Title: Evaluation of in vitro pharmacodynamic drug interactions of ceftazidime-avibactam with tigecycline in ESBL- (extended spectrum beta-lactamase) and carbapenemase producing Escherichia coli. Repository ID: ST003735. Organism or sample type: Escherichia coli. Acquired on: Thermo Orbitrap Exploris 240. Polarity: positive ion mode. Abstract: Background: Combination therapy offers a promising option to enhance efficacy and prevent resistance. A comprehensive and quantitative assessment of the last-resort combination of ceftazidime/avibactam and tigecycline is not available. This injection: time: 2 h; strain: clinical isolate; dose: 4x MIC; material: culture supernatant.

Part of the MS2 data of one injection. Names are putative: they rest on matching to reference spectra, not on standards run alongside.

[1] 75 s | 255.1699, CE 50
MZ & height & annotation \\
70.0650 & 100 & C4H8N+ (C9H15NO3 lost) \\
158.1172 & 31 & C8H16NO2+ (C5H7NO lost) \\
112.1123 & 19 & C7H14N+ (C6H9NO3 lost) \\
86.0963 & 12 & C5H12N+ (C8H11NO3 lost) \\
255.1694 & 9 & precursor \\
56.0495 & 9 & C3H6N+ (C10H17NO3 lost) \\
69.0698 & 7 & C5H9+ (C8H14N2O3 lost) \\
130.1225 & 5 & C7H16NO+ (C6H7NO2 lost) \\
116.8988 & 5 &  \\
232.9817 & 4 &  \\
Identity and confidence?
C13H23N2O3+; most likely C13H22N2O3 as [M+H]+. No structure assigned. Estimated probability 0.77.

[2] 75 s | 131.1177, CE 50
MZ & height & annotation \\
86.0964 & 100 & C5H12N+ (CH3NO lost) \\
69.0699 & 58 & C5H9+ (CH6N2O lost) \\
114.0913 & 43 & C6H12NO+ (NH3 lost) \\
46.0287 & 35 & CH4NO+ (C5H11N lost) \\
58.0288 & 28 & C2H4NO+ (C4H11N lost) \\
131.1180 & 27 & precursor \\
103.0541 & 18 &  \\
41.0385 & 16 & C3H5+ (C3H10N2O lost) \\
57.0334 & 14 & C3H5O+ (C3H10N2 lost) \\
85.0842 & 14 &  \\
85.0482 & 12 &  \\
72.0807 & 9 & C4H10N+ (C2H5NO lost) \\
95.0223 & 8 &  \\
68.0497 & 7 & C4H6N+ (C2H9NO lost) \\
105.9156 & 7 &  \\
Which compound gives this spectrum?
C6H15N2O+; most likely C6H14N2O as [M+H]+. No structure assigned. Class: Carboxylic acids and derivatives. Estimated probability 0.97.
Candidates for C6H14N2O [M+H]+, with the chance of each: N-(5-aminopentyl)formamide, NCCCCCNC=O (0.45) | something else (0.55)

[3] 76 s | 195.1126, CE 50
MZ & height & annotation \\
70.0650 & 100 & C4H8N+ (C6H7NO2 lost) \\
195.1126 & 60 & precursor \\
98.0600 & 58 & C5H8NO+ (C5H7NO lost) \\
125.0710 & 5 & C6H9N2O+ (C4H6O lost) \\
What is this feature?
The ion is C10H15N2O2+. Class: Carboxylic acids and derivatives. Estimated probability 0.99.

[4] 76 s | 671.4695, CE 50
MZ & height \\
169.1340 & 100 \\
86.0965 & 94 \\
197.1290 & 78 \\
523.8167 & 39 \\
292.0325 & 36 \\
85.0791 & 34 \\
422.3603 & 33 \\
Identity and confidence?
Unassigned.

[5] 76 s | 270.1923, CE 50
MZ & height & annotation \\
211.1441 & 100 & C11H19N2O2+ (CH5N3 lost) \\
98.0600 & 51 & C5H8NO+ (C7H16N4O lost) \\
183.1494 & 49 & C10H19N2O+ (C2H5N3O lost) \\
270.1921 & 38 & precursor \\
112.0755 & 33 & C6H10NO+ (C6H14N4O lost) \\
225.1596 & 33 &  \\
86.0967 & 30 & C5H12N+ (C7H12N4O2 lost) \\
141.1022 & 26 & C7H13N2O+ (C5H11N3O lost) \\
84.0808 & 22 & C5H10N+ (C7H14N4O2 lost) \\
70.0652 & 18 & C4H8N+ \\
85.0397 & 16 & C3H5N2O+ (C9H19N3O lost) \\
253.1648 & 14 & C12H21N4O2+ (NH3 lost) \\
113.1073 & 12 & C6H13N2+ (C6H11N3O2 lost) \\
110.0607 & 9 & C6H8NO+ (C6H16N4O lost) \\
96.0805 & 9 & C6H10N+ (C6H14N4O2 lost) \\
166.1229 & 8 & C10H16NO+ (C2H8N4O lost) \\
242.1850 & 8 &  \\
197.1635 & 7 &  \\
What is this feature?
C12H24N5O2+; most likely C12H23N5O2 as [M+H]+. No structure assigned. Class: Carboxylic acids and derivatives. Estimated probability 0.96.
Candidates for C12H23N5O2 [M+H]+, with the chance of each: cyclo(L-Leu-Arg), CC(C)CC1NC(=O)C(CCCNC(=N)N)NC1=O (0.44) | CCC(C)C1NC(=O)C(CCCNC(=N)N)NC1=O (in silico) (0.07) | something else (0.49)

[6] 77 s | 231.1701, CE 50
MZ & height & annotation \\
72.0807 & 100 & C4H10N+ (C7H13NO3 lost) \\
86.0963 & 96 & C5H12N+ (C6H11NO3 lost) \\
55.0541 & 15 & C4H7+ (C7H16N2O3 lost) \\
69.0698 & 6 &  \\
Which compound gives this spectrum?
[M+H]+ of ValylIsoleucine (C11H22N2O3); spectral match. C(C)(C)C(N)C(=O)NC(C(=O)O)C(C)CC The spectrum does not separate it from Leucylvaline (CC(C)CC(N)C(=O)NC(C(=O)O)C(C)C). (Carboxylic acids and derivatives)

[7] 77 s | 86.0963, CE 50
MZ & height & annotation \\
86.0963 & 100 & precursor \\
44.0494 & 52 & C2H6N+ (C3H6 lost) \\
69.0698 & 19 & C5H9+ (NH3 lost) \\
41.0385 & 16 & C3H5+ (C2H7N lost) \\
43.0541 & 15 & C3H7+ (C2H5N lost) \\
57.0572 & 4 &  \\
42.0337 & 3 & C2H4N+ (C3H8 lost) \\
69.0333 & 3 &  \\
Identity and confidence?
The ion is C5H12N+. Possibly formed in the source. Estimated probability 1.00.

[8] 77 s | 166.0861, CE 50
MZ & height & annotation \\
120.0807 & 100 & C8H10N+ (CH2O2 lost) \\
103.0541 & 15 & C8H7+ (CH5NO2 lost) \\
110.0710 & 4 &  \\
Annotation?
Putatively Phenylalanine (C9H11NO2, [M+H]+): c1ccccc1CC(N)C(=O)O. (Organic acids and derivatives / Carboxylic acids and derivatives)

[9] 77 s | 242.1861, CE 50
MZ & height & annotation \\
225.1597 & 100 & C12H21N2O2+ (NH3 lost) \\
84.0807 & 64 & C5H10N+ (C7H14N2O2 lost) \\
141.1020 & 46 & C7H13N2O+ (C5H11NO lost) \\
86.0963 & 43 & C5H12N+ (C7H12N2O2 lost) \\
113.1072 & 32 & C6H13N2+ (C6H11NO2 lost) \\
197.1643 & 29 & C11H21N2O+ (CH3NO lost) \\
70.0649 & 28 & C4H8N+ (C8H16N2O2 lost) \\
85.0394 & 27 & C3H5N2O+ (C9H19NO lost) \\
242.1863 & 24 & precursor \\
112.0755 & 22 & C6H10NO+ (C6H14N2O lost) \\
152.1432 & 16 & C10H18N+ (C2H6N2O2 lost) \\
113.0348 & 10 & C4H5N2O2+ (C8H19N lost) \\
69.0697 & 10 & C5H9+ (C7H15N3O2 lost) \\
71.0686 & 9 &  \\
96.0808 & 8 & C6H10N+ (C6H14N2O2 lost) \\
129.1026 & 7 & C6H13N2O+ (C6H11NO lost) \\
169.0974 & 6 & C8H13N2O2+ (C4H11N lost) \\
84.0442 & 4 & C4H6NO+ (C8H18N2O lost) \\
Which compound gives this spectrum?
C12H24N3O2+; most likely C12H23N3O2 as [M+H]+. No structure assigned. Estimated probability 0.73.
Candidates for C12H23N3O2 [M+H]+, with the chance of each: 3-(4-aminobutyl)-6-(2-methylpropyl)piperazine-2,5-dione, CC(C)CC1NC(=O)C(CCCCN)NC1=O (0.34) | 3-(4-aminobutyl)-6-[(2S)-butan-2-yl]piperazine-2,5-dione, CCC(C)C1NC(=O)C(CCCCN)NC1=O (in silico) (0.12) | something else (0.54)

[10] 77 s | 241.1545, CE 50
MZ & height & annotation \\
70.0650 & 100 & C4H8N+ (C8H13NO3 lost) \\
72.0806 & 7 & C4H10N+ (C8H11NO3 lost) \\
86.0962 & 6 & C5H12N+ (C7H9NO3 lost) \\
82.0651 & 5 & C5H8N+ (C7H13NO3 lost) \\
98.0966 & 4 & C6H12N+ (C6H9NO3 lost) \\
241.1558 & 4 & precursor \\
Which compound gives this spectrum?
C12H21N2O3+; most likely C12H20N2O3 as [M+H]+. No structure assigned. Class: Carboxylic acids and derivatives. Estimated probability 0.74.
Candidates for C12H20N2O3 [M+H]+, with the chance of each: O=C(NC1(C(=O)O)CCCCC1)C1CCCN1 (0.41) | something else (0.59)

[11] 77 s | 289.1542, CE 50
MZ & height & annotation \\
70.0650 & 100 & C4H8N+ \\
192.1016 & 40 & C11H14NO2+ (C5H7NO lost) \\
146.0963 & 40 & C10H12N+ (C6H9NO3 lost) \\
158.0591 & 15 & C10H8NO+ (C6H13NO2 lost) \\
120.0808 & 15 & C8H10N+ (C8H11NO3 lost) \\
243.1502 & 7 &  \\
289.1545 & 7 & precursor \\
130.0652 & 6 & C9H8N+ (C7H13NO3 lost) \\
105.0700 & 6 & C8H9+ (C8H12N2O3 lost) \\
160.0764 & 5 & C10H10NO+ (C6H11NO2 lost) \\
Identity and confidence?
C16H21N2O3+; most likely C16H20N2O3 as [M+H]+. No structure assigned. Class: Carboxylic acids and derivatives. Estimated probability 0.94.

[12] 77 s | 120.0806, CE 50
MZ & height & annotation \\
120.0806 & 100 & precursor \\
103.0542 & 41 & C8H7+ (NH3 lost) \\
74.0599 & 26 &  \\
56.0494 & 24 & C3H6N+ (C5H4 lost) \\
93.0699 & 9 & C7H9+ (HCN lost) \\
91.0541 & 4 & C7H7+ (CH3N lost) \\
102.0546 & 4 &  \\
77.0385 & 3 & C6H5+ (C2H5N lost) \\
Identity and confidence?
The ion is C8H10N+. Possibly formed in the source. Estimated probability 1.00.

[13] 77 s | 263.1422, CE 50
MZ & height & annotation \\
70.0651 & 100 & C4H8N+ (C7H15NO3S lost) \\
120.0807 & 31 & C8H10N+ (C3H13NO3S lost) \\
86.0965 & 30 & C5H12N+ (C6H11NO3S lost) \\
56.0494 & 25 & C3H6N+ \\
61.0106 & 21 & C2H5S+ \\
104.0527 & 16 & C4H10NS+ (C7H13NO3 lost) \\
116.0705 & 15 & C5H10NO2+ (C6H13NOS lost) \\
69.0698 & 5 & C5H9+ (C6H14N2O3S lost) \\
Best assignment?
C11H23N2O3S+; most likely C11H22N2O3S as [M+H]+. No structure assigned. Class: Carboxylic acids and derivatives. Estimated probability 0.99.
Candidates for C11H22N2O3S [M+H]+, with the chance of each: methionylisoleucine, CCC(C)C(NC(=O)C(N)CCSC)C(=O)O (0.42) | something else (0.58)

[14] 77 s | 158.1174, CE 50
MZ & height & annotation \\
112.1121 & 100 & C7H14N+ (CH2O2 lost) \\
56.0494 & 69 & C3H6N+ (C5H10O2 lost) \\
128.0707 & 39 & C6H10NO2+ (C2H6 lost) \\
158.1180 & 28 & precursor \\
44.0494 & 20 & C2H6N+ (C6H10O2 lost) \\
86.0965 & 17 & C5H12N+ (C3H4O2 lost) \\
70.0649 & 16 & C4H8N+ (C4H8O2 lost) \\
69.0698 & 16 & C5H9+ (C3H7NO2 lost) \\
110.0597 & 14 & C6H8NO+ (C2H8O lost) \\
100.0753 & 12 & C5H10NO+ (C3H6O lost) \\
112.0759 & 11 & C6H10NO+ (C2H6O lost) \\
84.0445 & 9 & C4H6NO+ (C4H10O lost) \\
41.0385 & 8 & C3H5+ (C5H11NO2 lost) \\
102.0552 & 8 & C4H8NO2+ (C4H8 lost) \\
141.0143 & 7 &  \\
107.8857 & 7 &  \\
76.0804 & 7 &  \\
Which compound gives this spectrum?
The ion is C8H16NO2+. Estimated probability 1.00.

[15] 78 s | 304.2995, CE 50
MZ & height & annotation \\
91.0541 & 100 & C7H7+ \\
58.0650 & 36 & C3H8N+ \\
304.2996 & 29 & precursor \\
212.2371 & 21 & C14H30N+ (C7H8 lost) \\
Annotation?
Benzododecinium, CCCCCCCCCCCC[N+](C)(C)Cc1ccccc1 or a close isomer (C21H38N, [M]+). Class: Benzene and substituted derivatives. Estimated probability 0.97.
Candidates for C21H38N [M]+, with the chance of each: Benzododecinium, CCCCCCCCCCCC[N+](C)(C)Cc1ccccc1 (0.97) | something else (0.03)

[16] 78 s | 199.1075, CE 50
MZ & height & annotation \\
86.0963 & 100 & C5H12N+ (C4H3NO3 lost) \\
72.0807 & 91 & C4H10N+ (C5H5NO3 lost) \\
70.0650 & 76 & C4H8N+ (C5H7NO3 lost) \\
125.0707 & 30 & C6H9N2O+ (C3H6O2 lost) \\
153.1023 & 29 & C8H13N2O+ (CH2O2 lost) \\
163.0862 & 26 & C9H11N2O+ (2 H2O lost) \\
121.0759 & 23 & C7H9N2+ (C2H6O3 lost) \\
135.0913 & 21 & C8H11N2+ (CH2O2 + H2O lost) \\
181.0968 & 17 & C9H13N2O2+ (H2O lost) \\
199.1078 & 15 & precursor \\
69.0697 & 13 & C5H9+ (C4H6N2O3 lost) \\
153.1378 & 12 &  \\
55.0542 & 9 & C4H7+ (C5H8N2O3 lost) \\
97.0760 & 9 & C5H9N2+ (C4H6O3 lost) \\
56.0494 & 6 & C3H6N+ (C6H9NO3 lost) \\
109.0762 & 6 & C6H9N2+ (C3H6O3 lost) \\
66.0338 & 5 & C4H4N+ (C5H11NO3 lost) \\
133.0759 & 5 & C8H9N2+ (CH6O3 lost) \\
What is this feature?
C9H15N2O3+; most likely C9H14N2O3 as [M+H]+. No structure assigned. Estimated probability 0.87.

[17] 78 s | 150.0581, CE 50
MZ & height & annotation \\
56.0494 & 100 & C3H6N+ (C2H6O2S lost) \\
61.0106 & 80 & C2H5S+ (C3H7NO2 lost) \\
104.0527 & 31 & C4H10NS+ (CH2O2 lost) \\
133.0315 & 23 & C5H9O2S+ (NH3 lost) \\
102.0552 & 15 & C4H8NO2+ (CH4S lost) \\
87.0263 & 10 & C4H7S+ (CH5NO2 lost) \\
74.0236 & 8 & C2H4NO2+ (C3H8S lost) \\
What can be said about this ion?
Putatively Methionine (C5H11NO2S, [M+H]+): CSCCC(N)C(=O)O

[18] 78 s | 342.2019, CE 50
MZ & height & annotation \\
70.0650 & 100 & C4H8N+ \\
183.1490 & 22 & C10H19N2O+ (C6H9NO4 lost) \\
86.0963 & 20 & C5H12N+ \\
Which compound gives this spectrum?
C16H28N3O5+; most likely C16H27N3O5 as [M+H]+. No structure assigned. Estimated probability 0.98.

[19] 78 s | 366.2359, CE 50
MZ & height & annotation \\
366.2350 & 100 & precursor \\
267.1682 & 67 & C12H24N2NaO3+ (C5H9NO lost) \\
253.1524 & 26 & C11H22N2NaO3+ (C6H11NO lost) \\
154.0839 & 24 & C6H13NNaO2+ \\
140.0681 & 22 & C5H11NNaO2+ \\
190.8432 & 12 &  \\
105.8962 & 11 &  \\
211.1966 & 11 &  \\
Best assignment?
C17H33N3NaO4+; most likely C17H33N3O4 as [M+Na]+. No structure assigned. Estimated probability 0.96.

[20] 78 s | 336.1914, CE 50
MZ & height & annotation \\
120.0806 & 100 & C8H10N+ \\
72.0807 & 45 & C4H10N+ \\
219.1498 & 12 & C13H19N2O+ (C4H7NO3 lost) \\
105.1024 & 5 & C4H13N2O+ \\
55.0540 & 5 & C4H7+ \\
Which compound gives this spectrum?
C17H26N3O4+; most likely C17H25N3O4 as [M+H]+. No structure assigned. Estimated probability 0.99.
Candidates for C17H25N3O4 [M+H]+, with the chance of each: Phe-Val-Ala, CC(NC(=O)C(NC(=O)C(N)Cc1ccccc1)C(C)C)C(=O)O (0.12) | Val-Phe-Ala, CC(NC(=O)C(Cc1ccccc1)NC(=O)C(N)C(C)C)C(=O)O (0.08) | something else (0.80)

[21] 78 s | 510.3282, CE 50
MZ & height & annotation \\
70.0651 & 100 & C4H8N+ \\
213.1233 & 57 & C10H17N2O3+ \\
72.0807 & 51 & C4H10N+ \\
116.0708 & 15 & C5H10NO2+ \\
199.1439 & 12 & C10H19N2O2+ \\
171.1484 & 11 & C9H19N2O+ \\
169.1345 & 6 &  \\
197.1281 & 5 & C10H17N2O2+ \\
400.0372 & 5 &  \\
321.1560 & 4 & C15H21N4O4+ (C10H23NO2 lost) \\
Annotation?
C25H44N5O6+; most likely C25H43N5O6 as [M+H]+. No structure assigned. Estimated probability 0.99.
Candidates for C25H43N5O6 [M+H]+, with the chance of each: CC(C)C(N)C(=O)NC(C(=O)NC(C(=O)N1CCCC1C(=O)N1CCCC1C(=O)O)C(C)C)C(C)C (0.53) | something else (0.47)

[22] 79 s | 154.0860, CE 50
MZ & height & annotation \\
154.0861 & 100 & precursor \\
108.0806 & 51 & C7H10N+ (CH2O2 lost) \\
136.0756 & 15 & C8H10NO+ (H2O lost) \\
84.0808 & 10 & C5H10N+ (C3H2O2 lost) \\
126.0912 & 6 & C7H12NO+ (CO lost) \\
80.0493 & 5 & C5H6N+ (C3H6O2 lost) \\
126.0552 & 4 & C6H8NO2+ (C2H4 lost) \\
55.0542 & 3 & C4H7+ (C4H5NO2 lost) \\
81.0699 & 3 & C6H9+ (C2H3NO2 lost) \\
70.0651 & 2 & C4H8N+ (C4H4O2 lost) \\
Annotation?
The ion is C8H12NO2+. Estimated probability 1.00.
Candidates for C8H11NO2 [M+H]+, with the chance of each: 3-pyrrolidin-1-yl-2H-furan-5-one, O=C1C=C(N2CCCC2)CO1 (0.13) | something else (0.87)

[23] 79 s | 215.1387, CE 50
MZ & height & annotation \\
70.0650 & 100 & C4H8N+ (C6H11NO3 lost) \\
132.0657 & 8 &  \\
86.0966 & 6 & C5H12N+ (C5H7NO3 lost) \\
84.0444 & 5 & C4H6NO+ (C6H13NO2 lost) \\
Best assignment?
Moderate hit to H-Pro-Val-OH, CC(C)C(NC(=O)C1CCCN1)C(=O)O; C10H18N2O3 as [M+H]+. The formula is firmer than the structure. Belongs to Organic acids and derivatives / Carboxylic acids and derivatives.

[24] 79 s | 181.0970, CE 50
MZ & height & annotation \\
181.0969 & 100 & precursor \\
125.0707 & 60 & C6H9N2O+ (C3H4O lost) \\
70.0650 & 41 & C4H8N+ (C5H5NO2 lost) \\
84.0441 & 15 & C4H6NO+ (C5H7NO lost) \\
153.1026 & 10 & C8H13N2O+ (CO lost) \\
163.0870 & 3 & C9H11N2O+ (H2O lost) \\
Which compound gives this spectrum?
The ion is C9H13N2O2+. Estimated probability 0.99.

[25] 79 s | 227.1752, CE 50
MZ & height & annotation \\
86.0963 & 100 & C5H12N+ (C7H11NO2 lost) \\
70.0650 & 42 & C4H8N+ (C8H15NO2 lost) \\
68.0492 & 16 & C4H6N+ (C8H17NO2 lost) \\
125.0711 & 14 & C6H9N2O+ (C6H14O lost) \\
181.1329 & 11 & C10H17N2O+ (C2H6O lost) \\
153.1390 & 11 & C9H17N2+ (C3H6O2 lost) \\
69.0699 & 10 & C5H9+ (C7H14N2O2 lost) \\
199.0870 & 9 &  \\
86.0600 & 8 & C4H8NO+ (C8H15NO lost) \\
82.0651 & 7 & C5H8N+ (C7H15NO2 lost) \\
58.0651 & 6 & C3H8N+ (C9H15NO2 lost) \\
210.1314 & 5 &  \\
84.0443 & 5 & C4H6NO+ (C8H17NO lost) \\
113.0710 & 5 & C5H9N2O+ (C7H14O lost) \\
72.0809 & 4 & C4H10N+ (C8H13NO2 lost) \\
Identity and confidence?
The ion is C12H23N2O2+. Class: Carboxylic acids and derivatives. Estimated probability 0.99.

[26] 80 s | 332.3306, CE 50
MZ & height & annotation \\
91.0541 & 100 & C7H7+ \\
58.0650 & 40 & C3H8N+ \\
332.3310 & 36 & precursor \\
240.2685 & 24 & C16H34N+ (C7H8 lost) \\
86.0963 & 5 & C5H12N+ \\
Best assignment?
The ion is C23H42N+. Estimated probability 1.00.

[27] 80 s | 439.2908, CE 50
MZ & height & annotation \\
70.0650 & 100 & C4H8N+ \\
229.1547 & 19 & C11H21N2O3+ \\
86.0963 & 19 & C5H12N+ \\
326.2069 & 13 & C16H28N3O4+ (C6H11NO lost) \\
98.0599 & 10 & C5H8NO+ \\
183.1492 & 7 & C10H19N2O+ \\
Annotation?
C22H39N4O5+; most likely C22H38N4O5 as [M+H]+. No structure assigned. Class: Polypeptides. Estimated probability 0.99.
Candidates for C22H38N4O5 [M+H]+, with the chance of each: CC(C)CC(N)C(=O)N1CCCC1C(=O)N1CCCC1C(=O)NC(CC(C)C)C(=O)O (0.04) | CCC(C)C(NC(=O)C1CCCN1C(=O)C1CCCN1C(=O)C(N)CC(C)C)C(=O)O (in silico) (0.04) | CCC(C)C(N)C(=O)N1CCCC1C(=O)N1CCCC1C(=O)NC(C(=O)O)C(C)CC (in silico) (0.03) | CCC(C)C(N)C(=O)N1CCCC1C(=O)N1CCCC1C(=O)NC(CC(C)C)C(=O)O (in silico) (0.03) | something else (0.86)

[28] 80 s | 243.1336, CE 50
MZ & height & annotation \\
86.0963 & 100 & C5H12N+ (C6H7NO4 lost) \\
84.0442 & 95 & C4H6NO+ (C7H13NO3 lost) \\
98.0964 & 30 & C6H12N+ (C5H7NO4 lost) \\
98.0596 & 28 & C5H8NO+ (C6H11NO3 lost) \\
84.0807 & 28 & C5H10N+ (C6H9NO4 lost) \\
70.0650 & 25 & C4H8N+ (C7H11NO4 lost) \\
132.1019 & 20 & C6H14NO2+ (C5H5NO2 lost) \\
226.1636 & 16 &  \\
197.1285 & 14 & C10H17N2O2+ (CH2O2 lost) \\
121.0651 & 8 & C8H9O+ (C3H10N2O3 lost) \\
56.0494 & 8 & C3H6N+ (C8H13NO4 lost) \\
69.0699 & 6 & C5H9+ (C6H10N2O4 lost) \\
129.0659 & 6 & C5H9N2O2+ (C6H10O2 lost) \\
87.0994 & 4 &  \\
153.1003 & 4 &  \\
Which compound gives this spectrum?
The ion is C11H19N2O4+. Estimated probability 1.00.

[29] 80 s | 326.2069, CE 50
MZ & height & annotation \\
70.0650 & 100 & C4H8N+ \\
86.0964 & 11 & C5H12N+ \\
183.1492 & 10 & C10H19N2O+ (C6H9NO3 lost) \\
229.1552 & 8 & C11H21N2O3+ (C5H7NO lost) \\
Identity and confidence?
C16H28N3O4+; most likely C16H27N3O4 as [M+H]+. No structure assigned. Estimated probability 0.99.
Candidates for C16H27N3O4 [M+H]+, with the chance of each: Pro-Ile-Pro, CCC(C)C(NC(=O)C1CCCN1)C(=O)N1CCCC1C(=O)O (0.16) | Ile-Pro-Pro, CCC(C)C(N)C(=O)N1CCCC1C(=O)N1CCCC1C(=O)O (0.08) | Pro-Leu-Pro, CC(C)CC(NC(=O)C1CCCN1)C(=O)N1CCCC1C(=O)O (0.07) | something else (0.69)
